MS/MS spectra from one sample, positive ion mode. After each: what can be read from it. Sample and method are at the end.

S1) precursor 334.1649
[133.0646 100] <C9H9O+>|[86.0962 69]|[263.1063 30] <C18H15O2+ (H9NO3 lost)>|[107.0490 28] <C7H7O+>|[161.0595 26] <C10H9O2+ (C8H15NO3 lost)>|[157.1331 26]|[70.0650 23]|[281.1166 23] <C18H17O3+ (2 H2O + NH3 lost)>|[251.1060 20] <C17H15O2+ (CH9NO3 lost)>|[150.0582 19]|[187.0742 16] <C12H11O2+ (C6H13NO3 lost)>|[159.0804 15] <C11H11O+ (C7H13NO4 lost)>|[185.1281 15]|[105.0696 12] <C8H9+>|[145.0648 9] <C10H9O+ (C8H15NO4 lost)>|[221.0953 7] <C16H13O+ (C2H11NO4 lost)>|[269.1164 7] <C17H17O3+ (CH7NO2 lost)>|[69.0699 6] <C5H9+>|[125.0231 6] <C6H5O3+>|[116.0701 5]|[237.0898 5] <C16H13O2+ (C2H11NO3 lost)>|[271.0602 4]|[141.1029 4]|[133.0313 4]|[169.0646 4] <C12H9O+ (C6H15NO4 lost)>|[104.0529 4]|[121.0291 4]|[121.0647 4]
ID: The ion is C18H24NO5+. Estimated probability 0.99. RT 222 s.

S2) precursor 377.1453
[377.1444 100] <C17H21N4O6+ precursor>|[243.0870 69]|[172.0866 29] <C10H10N3+>|[69.0334 17] <C4H5O+>|[216.0766 13] <C11H10N3O2+ (C6H11NO4 lost)>|[57.0336 11] <C3H5O+>|[198.0655 6] <C11H8N3O+ (C6H13NO5 lost)>|[71.0491 5] <C4H7O+>|[200.0812 5] <C11H10N3O+ (C6H11NO5 lost)>|[99.0439 5] <C5H7O2+>|[81.0332 4] <C5H5O+>|[86.0962 4]|[61.0286 4] <C2H5O2+>|[359.1345 3] <C17H19N4O5+ (H2O lost)>|[71.0126 3] <C3H3O2+>|[53.0387 2] <C4H5+>|[70.0651 2]|[55.0180 2] <C3H3O+>|[75.0439 2] <C3H7O2+>|[73.0282 2] <C3H5O2+>|[200.1394 2]|[72.0808 2]|[145.0759 2]
ID: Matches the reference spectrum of Riboflavin. Formula C17H20N4O6, ion [M+H]+, structure Cc1cc2nc3c(O)nc(=O)nc-3n(CC(O)C(O)C(O)CO)c2cc1C. Class: Organoheterocyclic compounds > Pteridines and derivatives. RT 228 s.

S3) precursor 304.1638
[72.0806 100] <C4H10N+>|[188.0702 59] <C11H10NO2+ (C5H12N2O lost)>|[205.0968 53] <C11H13N2O2+ (C5H9NO lost)>|[146.0598 27] <C9H8NO+ (C7H14N2O2 lost)>|[304.1649 20] <C16H22N3O3+ precursor>|[55.0544 14] <C4H7+>|[159.0914 9] <C10H11N2+ (C6H11NO3 lost)>|[144.0803 7] <C10H10N+ (C6H12N2O3 lost)>|[118.0501 5]|[132.0810 5] <C9H10N+ (C7H12N2O3 lost)>|[118.0647 4]|[127.0865 4] <C6H11N2O+ (C10H11NO2 lost)>|[130.0648 3] <C9H8N+ (C7H14N2O3 lost)>|[170.0600 3] <C11H8NO+ (C5H14N2O2 lost)>|[113.0597 3]|[107.0489 3]|[109.0650 2]
ID: Level 3: C16H21N3O3 | [M+H]+ | Val-trp or isomer | CC(C)C(N)C(=O)NC(Cc1c[nH]c2ccccc12)C(=O)O. Belongs to Organic acids and derivatives > Carboxylic acids and derivatives. RT 228 s.

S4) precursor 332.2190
[173.1281 100] <C8H17N2O2+ (C7H13NO3 lost)>|[201.1229 51] <C9H17N2O3+ (C6H13NO2 lost)>|[72.0806 51] <C4H10N+>|[74.0598 27] <C3H8NO+>|[101.0708 21] <C4H9N2O+>|[86.0963 18] <C5H12N+>|[128.1067 16] <C7H14NO+>|[116.0704 14] <C5H10NO2+>|[56.0496 8] <C3H6N+>|[84.0441 7] <C4H6NO+>|[187.1437 6] <C9H19N2O2+ (C6H11NO3 lost)>|[70.0651 5] <C4H8N+>|[58.0652 5] <C3H8N+>|[259.1893 5] <C14H27O4+ (CH3N3O lost)>|[129.1022 5] <C6H13N2O+>|[189.1056 4]|[110.0964 4] <C7H12N+>|[215.1391 4] <C10H19N2O3+ (C5H11NO2 lost)>|[55.0544 4] <C4H7+>|[203.1277 4]|[100.0390 4]|[121.1005 3]|[139.1115 3]|[69.0697 3]|[81.0699 3]|[149.0604 3]|[95.0852 2]|[155.1178 2]
ID: Ion C15H30N3O5+, likely [M+H]+ of C15H29N3O5; structure open. Estimated probability 0.98. RT 225 s.
Possible structures for C15H29N3O5 [M+H]+ (probability): Thr-Val-Ile, CCC(C)C(NC(=O)C(NC(=O)C(N)C(C)O)C(C)C)C(=O)O (0.21); Thr-Val-Leu, CC(C)CC(NC(=O)C(NC(=O)C(N)C(C)O)C(C)C)C(=O)O (0.17); not listed (0.62)

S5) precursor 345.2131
[72.0807 100] <C4H10N+>|[186.1234 86] <C8H16N3O2+ (C7H13NO3 lost)>|[214.1181 42] <C9H16N3O3+ (C6H13NO2 lost)>|[86.0963 33] <C5H12N+>|[141.1020 27] <C7H13N2O+>|[127.0865 24] <C6H11N2O+>|[169.0965 23] <C8H13N2O2+ (C7H16N2O3 lost)>|[87.0551 15] <C3H7N2O+>|[200.1393 15] <C9H18N3O2+ (C6H11NO3 lost)>|[152.0703 11] <C8H10NO2+ (C7H19N3O3 lost)>|[345.2122 11] <C15H29N4O5+ precursor>|[98.0235 10] <C4H4NO2+>|[55.0544 8] <C4H7+>|[124.0756 7] <C7H10NO+>|[84.0806 7] <C5H10N+>|[228.1333 7] <C10H18N3O3+ (C5H11NO2 lost)>|[107.0487 7] <C7H7O+>|[70.0650 6] <C4H8N+>|[311.1575 6]|[82.0650 6] <C5H8N+>|[96.0806 5] <C6H10N+>|[110.0236 5] <C5H4NO2+>|[88.0394 4] <C3H6NO2+>|[166.0862 4] <C9H12NO2+ (C6H17N3O3 lost)>|[231.1688 4]|[132.1012 4]|[99.0918 3]|[210.7957 3]
ID: Ion C15H29N4O5+, likely [M+H]+ of C15H28N4O5; structure open. Estimated probability 1.00. RT 224 s.
Possible structures for C15H28N4O5 [M+H]+ (probability): Asn-Val-Ile, CCC(C)C(NC(=O)C(NC(=O)C(N)CC(N)=O)C(C)C)C(=O)O (0.11); Asn-Val-Leu, CC(C)CC(NC(=O)C(NC(=O)C(N)CC(N)=O)C(C)C)C(=O)O (0.05); not listed (0.84)

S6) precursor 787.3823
[70.0651 100] <C4H8N+>|[230.1131 78] <C9H16N3O4+>|[217.0815 68] <C8H13N2O5+>|[189.0865 59] <C7H13N2O4+>|[459.2083 41]|[102.0548 34] <C4H8NO2+>|[558.2769 30]|[126.0547 24] <C6H8NO2+>|[346.1237 22]|[84.0442 22] <C4H6NO+>|[154.0497 22] <C7H8NO3+>|[86.0961 21] <C5H12N+>|[72.0806 15] <C4H10N+>|[171.0757 15] <C7H11N2O3+>|[60.0446 12] <C2H6NO+>|[213.0866 11] <C9H13N2O4+>|[329.1808 11]|[197.1276 9] <C10H17N2O2+>|[530.2808 8]|[540.2681 7] <C24H38N5O9+>|[215.1388 7] <C10H19N2O3+>|[133.0607 7] <C4H9N2O3+>|[445.1920 6]|[87.0552 6] <C3H7N2O+>|[199.0707 5] <C8H11N2O4+>|[448.7437 4]|[259.0911 4]|[187.1075 4]
ID: Ion C33H55N8O14+, likely [M+H]+ of C33H54N8O14; structure open. Class: Carboxylic acids and derivatives. Estimated probability 0.92. RT 222 s.
Possible structures for C33H54N8O14 [M+H]+ (probability): CCC(C)C(NC(=O)C(CCC(=O)O)NC(=O)C(CCC(=O)O)NC(=O)C(N)CO)C(=O)NC(C(=O)N1CCCC1C(=O)NC(CC(N)=O)C(=O)O)C(C)C (in silico) (0.11); not listed (0.89)

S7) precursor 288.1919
[129.1020 100] <C6H13N2O+ (C7H13NO3 lost)>|[72.0806 96] <C4H10N+>|[157.0968 40] <C7H13N2O2+ (C6H13NO2 lost)>|[86.0962 33] <C5H12N+>|[132.1018 20] <C6H14NO2+ (C7H12N2O2 lost)>|[143.1175 8] <C7H15N2O+ (C6H11NO3 lost)>|[98.0598 7] <C5H8NO+ (C8H18N2O3 lost)>|[171.1126 5] <C8H15N2O2+ (C5H11NO2 lost)>|[55.0544 5] <C4H7+>|[134.0678 4]|[252.1592 4]|[87.0439 3]|[133.0644 2]|[107.0490 2]
ID: Ion C13H26N3O4+, likely [M+H]+ of C13H25N3O4; structure open. Class: Carboxylic acids and derivatives. Estimated probability 0.98. RT 226 s.
Possible structures for C13H25N3O4 [M+H]+ (probability): Gly-Val-Leu, CC(C)CC(NC(=O)C(NC(=O)CN)C(C)C)C(=O)O (0.32); Gly-Val-Ile, CCC(C)C(NC(=O)C(NC(=O)CN)C(C)C)C(=O)O (0.07); not listed (0.61)

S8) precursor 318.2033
[159.1125 100] <C7H15N2O2+ (C7H13NO3 lost)>|[72.0806 66] <C4H10N+>|[187.1073 44] <C8H15N2O3+ (C6H13NO2 lost)>|[86.0963 25] <C5H12N+>|[114.0913 21] <C6H12NO+>|[60.0445 21] <C2H6NO+>|[87.0552 21] <C3H7N2O+>|[86.0235 12] <C3H4NO2+>|[173.1283 11] <C8H17N2O2+ (C6H11NO3 lost)>|[132.0289 11] <C4H6NO4+ (C10H22N2O lost)>|[133.0647 8] <C9H9O+ (C5H19N3O4 lost)>|[134.0677 8]|[123.0437 7] <C7H7O2+ (C7H21N3O3 lost)>|[55.0543 6] <C4H7+>|[132.1017 5] <C6H14NO2+ (C8H14N2O3 lost)>|[201.1235 5] <C9H17N2O3+ (C5H11NO2 lost)>|[107.0490 5] <C7H7O+>|[272.1479 4] <C13H22NO5+ (CH6N2 lost)>|[176.0781 4]|[300.1299 4]|[264.1087 4]|[175.0753 3]|[105.0699 3]|[124.0474 3]|[96.0807 2]|[161.0584 2]|[97.1006 2]|[252.1094 2]
ID: Ion C14H28N3O5+, likely [M+H]+ of C14H27N3O5; structure open. Estimated probability 0.96. RT 225 s.
Possible structures for C14H27N3O5 [M+H]+ (probability): Ser-Val-Leu, CC(C)CC(NC(=O)C(NC(=O)C(N)CO)C(C)C)C(=O)O (0.14); Ser-Val-Ile, CCC(C)C(NC(=O)C(NC(=O)C(N)CO)C(C)C)C(=O)O (0.12); not listed (0.74)

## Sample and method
Organism or sample type: Mus musculus
Acquired on: Q Exactive
Study: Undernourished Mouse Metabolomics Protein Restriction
